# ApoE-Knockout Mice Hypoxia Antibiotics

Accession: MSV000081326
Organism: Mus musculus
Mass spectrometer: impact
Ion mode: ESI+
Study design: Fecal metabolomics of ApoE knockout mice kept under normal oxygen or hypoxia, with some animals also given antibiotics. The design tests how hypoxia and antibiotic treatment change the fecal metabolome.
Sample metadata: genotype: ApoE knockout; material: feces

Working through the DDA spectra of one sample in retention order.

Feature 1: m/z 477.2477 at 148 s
255.210:100[C19H27+] 301.216:51[C20H29O2+] 199.149:19[C15H19+] 147.118:16 193.121:15[C12H17O2+] 256.214:15 159.117:15[C12H15+] 213.163:14[C16H21+] 109.101:12[C8H13+] 173.133:11[C13H17+]
ID: The ion is C26H37O8+. (p = 0.96)

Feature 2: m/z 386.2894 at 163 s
95.085:100[C7H11+] 386.290:90 109.100:83[C8H13+] 183.172:67 165.164:35[C12H21+] 144.103:25 123.116:20[C9H15+] 85.028:19[C4H5O2+] 81.070:12[C6H9+] 384.285:9
ID: The ion is C21H40NO5+. (p = 1.00)

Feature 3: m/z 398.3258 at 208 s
398.323:100[precursor] 85.028:94[C4H5O2+] 339.252:28[C20H35O4+ (loss of C3H9N)] 121.096:24 144.100:22 135.118:19 219.211:16[C16H27+] 83.084:15[C6H11+] 93.069:15[C7H9+] 237.219:14[C16H29O+]
ID: The ion is C23H44NO4+. (p = 0.93)

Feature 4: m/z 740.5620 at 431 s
740.565:100[precursor] 177.166:11 129.068:10 164.922:10 537.488:10[C34H65O4+] 123.118:10 175.141:9 184.073:9[C5H15NO4P+] 551.355:9 341.319:9[C25H41+]
ID: Lipid: PC O-34:4 (C42H78NO7P, [M+H]+).
